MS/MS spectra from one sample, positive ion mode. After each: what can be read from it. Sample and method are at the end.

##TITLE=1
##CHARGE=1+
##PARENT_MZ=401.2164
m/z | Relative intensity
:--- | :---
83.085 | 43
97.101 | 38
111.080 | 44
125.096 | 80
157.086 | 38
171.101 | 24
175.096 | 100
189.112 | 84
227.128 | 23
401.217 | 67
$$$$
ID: Tentative composition C20H33O8+. Elutes at 6.5 min.
Annotated peaks: 401.217 precursor; 227.128 C12H19O4+ (loss of C8H14O4); 189.112 C9H17O4+; 175.096 C8H15O4+; 171.101 C9H15O3+; 157.086 C8H13O3+; 125.096 C8H13O+; 111.080 C7H11O+; 97.101 C7H13+; 83.085 C6H11+

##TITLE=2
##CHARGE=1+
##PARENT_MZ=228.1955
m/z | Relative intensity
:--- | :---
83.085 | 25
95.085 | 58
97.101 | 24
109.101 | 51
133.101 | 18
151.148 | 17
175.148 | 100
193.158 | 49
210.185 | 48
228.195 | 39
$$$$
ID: The ion is C13H26NO2+. Class: Fatty Acyls. Elutes at 7.2 min.
Annotated peaks: 228.195 precursor; 210.185 C13H24NO+ (loss of H2O); 193.158 C13H21O+ (loss of H2O + NH3); 175.148 C13H19+ (loss of 2 H2O + NH3); 151.148 C11H19+ (loss of C2H7NO2); 133.101 C10H13+ (loss of C3H13NO2); 109.101 C8H13+ (loss of C5H13NO2); 97.101 C7H13+ (loss of C6H13NO2); 95.085 C7H11+ (loss of C6H15NO2); 83.085 C6H11+ (loss of C7H15NO2)

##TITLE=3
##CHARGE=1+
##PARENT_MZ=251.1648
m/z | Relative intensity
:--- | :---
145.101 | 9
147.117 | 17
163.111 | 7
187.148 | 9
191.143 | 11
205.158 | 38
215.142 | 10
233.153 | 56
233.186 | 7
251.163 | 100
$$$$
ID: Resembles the [M+H]+ spectrum of parthenolide (C=C1C(=O)OC2C1CCC(C)=CCCC1(C)OC21, m/z 249.1485); the precursor differs by +H2. 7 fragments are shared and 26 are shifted. So [M+H]+ of C15H22O3. Reads as two more hydrogens (a reduced form). The scaffold is a hypothesis. Elutes at 7.0 min.
Annotated peaks: 251.163 precursor; 233.153 C15H21O2+ (loss of H2O); 215.142 C15H19O+ (loss of 2 H2O); 205.158 C14H21O+ (loss of CH2O2); 191.143 C13H19O+ (loss of C2H4O2); 187.148 C14H19+ (loss of CH2O2 + H2O); 163.111 C11H15O+ (loss of C4H8O2); 147.117 C11H15+ (loss of C4H8O3); 145.101 C11H13+ (loss of C4H10O3)

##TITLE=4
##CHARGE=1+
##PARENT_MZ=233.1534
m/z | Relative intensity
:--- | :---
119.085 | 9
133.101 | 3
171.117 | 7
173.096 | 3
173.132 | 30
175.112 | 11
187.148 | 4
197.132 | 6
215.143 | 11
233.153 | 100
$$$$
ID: The ion is C15H21O2+. Elutes at 6.2 min.
Annotated peaks: 233.153 precursor; 215.143 C15H19O+ (loss of H2O); 197.132 C15H17+ (loss of 2 H2O); 187.148 C14H19+ (loss of CH2O2); 175.112 C12H15O+ (loss of C3H6O); 173.132 C13H17+ (loss of C2H4O2); 173.096 C12H13O+ (loss of C3H8O); 171.117 C13H15+ (loss of C2H6O2); 133.101 C10H13+ (loss of C5H8O2); 119.085 C9H11+ (loss of C6H10O2)

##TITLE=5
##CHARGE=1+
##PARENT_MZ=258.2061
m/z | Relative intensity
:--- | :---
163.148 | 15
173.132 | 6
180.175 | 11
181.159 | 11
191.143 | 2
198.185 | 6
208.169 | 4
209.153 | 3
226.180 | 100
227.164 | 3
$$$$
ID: Ion C14H28NO3+, likely [M+H]+ of C14H27NO3; structure open. Class: Fatty Acyls. Elutes at 7.9 min.
Annotated peaks: 226.180 C13H24NO2+ (loss of CH4O); 208.169 C13H22NO+ (loss of CH6O2); 198.185 C12H24NO+ (loss of C2H4O2); 181.159 C12H21O+ (loss of C2H7NO2); 180.175 C12H22N+ (loss of C2H6O3); 173.132 C13H17+ (loss of CH11NO3); 163.148 C12H19+ (loss of C2H9NO3)
Candidates for C14H27NO3 [M+H]+, with the chance of each: COC(=O)CCCCCCCCCCCC(N)=O (in silico), p=0.09; 14-amino-14-oxotetradecanoic acid, NC(=O)CCCCCCCCCCCCC(=O)O (in silico), p=0.03; other, p=0.88

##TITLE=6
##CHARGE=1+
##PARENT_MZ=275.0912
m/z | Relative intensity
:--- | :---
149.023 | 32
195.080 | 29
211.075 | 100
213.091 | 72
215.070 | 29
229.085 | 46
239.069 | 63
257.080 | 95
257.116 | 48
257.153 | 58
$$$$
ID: The ion is C15H15O5+. Elutes at 6.3 min.
Annotated peaks: 257.080 C15H13O4+ (loss of H2O); 239.069 C15H11O3+ (loss of 2 H2O); 229.085 C14H13O3+ (loss of CH2O2); 215.070 C13H11O3+ (loss of C2H4O2); 213.091 C14H13O2+ (loss of CH2O3); 211.075 C14H11O2+ (loss of CH2O2 + H2O); 195.080 C14H11O+ (loss of CH4O4); 149.023 C8H5O3+ (loss of C7H10O2)

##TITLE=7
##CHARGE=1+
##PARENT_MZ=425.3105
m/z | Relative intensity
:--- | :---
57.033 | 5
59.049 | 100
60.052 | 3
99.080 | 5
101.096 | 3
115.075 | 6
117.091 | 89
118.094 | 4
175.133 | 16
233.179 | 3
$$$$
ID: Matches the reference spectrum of PPG (7). Formula C21H44O8, ion [M+H]+, structure CC(O)COC(C)COC(C)COC(C)COC(C)COC(C)COC(C)CO. Belongs to Organooxygen compounds. Elutes at 6.5 min.
Annotated peaks: 175.133 C9H19O3+; 117.091 C6H13O2+; 101.096 C6H13O+; 99.080 C6H11O+; 59.049 C3H7O+; 57.033 C3H5O+

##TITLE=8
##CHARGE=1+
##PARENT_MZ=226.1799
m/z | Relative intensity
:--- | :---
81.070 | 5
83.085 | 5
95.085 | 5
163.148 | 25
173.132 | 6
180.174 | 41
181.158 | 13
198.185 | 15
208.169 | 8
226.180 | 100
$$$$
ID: The ion is C13H24NO2+. Elutes at 6.4 min.
Annotated peaks: 226.180 precursor; 208.169 C13H22NO+ (loss of H2O); 198.185 C12H24NO+ (loss of CO); 181.158 C12H21O+ (loss of CH3NO); 180.174 C12H22N+ (loss of CH2O2); 173.132 C13H17+ (loss of 2 H2O + NH3); 163.148 C12H19+ (loss of CH5NO2); 95.085 C7H11+ (loss of C6H13NO2); 83.085 C6H11+ (loss of C7H13NO2); 81.070 C6H9+ (loss of C7H15NO2)

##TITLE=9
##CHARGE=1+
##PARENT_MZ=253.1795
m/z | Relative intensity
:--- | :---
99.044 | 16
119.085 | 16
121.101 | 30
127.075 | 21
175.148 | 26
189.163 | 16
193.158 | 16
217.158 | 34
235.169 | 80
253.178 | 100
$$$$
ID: Ion C15H25O3+, likely [M+H]+ of C15H24O3; structure open. Elutes at 7.9 min.
Annotated peaks: 253.178 precursor; 235.169 C15H23O2+ (loss of H2O); 217.158 C15H21O+ (loss of 2 H2O); 193.158 C13H21O+ (loss of C2H4O2); 189.163 C14H21+ (loss of CH2O2 + H2O); 175.148 C13H19+ (loss of C2H6O3); 127.075 C7H11O2+ (loss of C8H14O); 121.101 C9H13+ (loss of C6H12O3); 119.085 C9H11+ (loss of C6H14O3); 99.044 C5H7O2+ (loss of C10H18O)
Candidates for C15H24O3 [M+H]+, with the chance of each: 7-methylidene-10-oxo-4-propan-2-ylundec-5-enoic acid, C=C(C=CC(CCC(=O)O)C(C)C)CCC(C)=O, p=0.31; tricinonoic acid, C=C(C=CC(CCC(C)=O)C(C)C)CCC(=O)O, p=0.13; other, p=0.56

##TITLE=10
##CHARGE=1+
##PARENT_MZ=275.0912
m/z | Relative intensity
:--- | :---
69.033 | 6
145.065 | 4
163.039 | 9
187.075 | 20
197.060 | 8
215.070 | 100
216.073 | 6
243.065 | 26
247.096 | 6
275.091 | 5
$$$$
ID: The ion is C15H15O5+. Elutes at 6.5 min.
Annotated peaks: 275.091 precursor; 247.096 C14H15O4+ (loss of CO); 243.065 C14H11O4+ (loss of CH4O); 215.070 C13H11O3+ (loss of C2H4O2); 197.060 C13H9O2+ (loss of C2H6O3); 187.075 C12H11O2+ (loss of C3H4O3); 163.039 C9H7O3+ (loss of C6H8O2); 69.033 C4H5O+

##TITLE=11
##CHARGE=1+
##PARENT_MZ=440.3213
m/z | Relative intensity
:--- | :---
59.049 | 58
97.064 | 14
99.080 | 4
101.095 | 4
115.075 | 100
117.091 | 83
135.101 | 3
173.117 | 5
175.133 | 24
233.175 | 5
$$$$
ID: Ion C21H46NO8+, likely [M+NH4]+ of C21H42O8; structure open. Class: Organooxygen compounds. Elutes at 6.7 min.
Annotated peaks: 233.175 C12H25O4+; 175.133 C9H19O3+; 173.117 C9H17O3+; 117.091 C6H13O2+; 115.075 C6H11O2+; 99.080 C6H11O+; 97.064 C6H9O+; 59.049 C3H7O+
Candidates for C21H42O8 [M+NH4]+, with the chance of each: CC(O)COC(C)COC(C)COC(C)COC(C)COC(C)COCC1CO1 (in silico), p=0.10; CC(=O)COC(C)COC(C)COC(C)COC(C)COC(C)COC(C)CO (in silico), p=0.03; other, p=0.87

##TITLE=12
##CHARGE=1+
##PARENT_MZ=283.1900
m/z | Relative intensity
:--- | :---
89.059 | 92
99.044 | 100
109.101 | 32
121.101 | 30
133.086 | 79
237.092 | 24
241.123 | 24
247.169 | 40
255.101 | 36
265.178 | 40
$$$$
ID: The ion is C16H27O4+. Elutes at 7.2 min.
Annotated peaks: 247.169 C16H23O2+ (loss of 2 H2O); 121.101 C9H13+ (loss of C7H14O4); 109.101 C8H13+ (loss of C8H14O4); 99.044 C5H7O2+ (loss of C11H20O2)

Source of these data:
Source given for the study: environmental samples
Mass spectrometer: LTQ Orbitrap Elite
Study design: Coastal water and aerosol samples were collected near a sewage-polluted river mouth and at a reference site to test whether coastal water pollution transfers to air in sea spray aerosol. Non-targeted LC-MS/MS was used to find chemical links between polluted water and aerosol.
Sample: material: sea spray aerosol on filter
Title: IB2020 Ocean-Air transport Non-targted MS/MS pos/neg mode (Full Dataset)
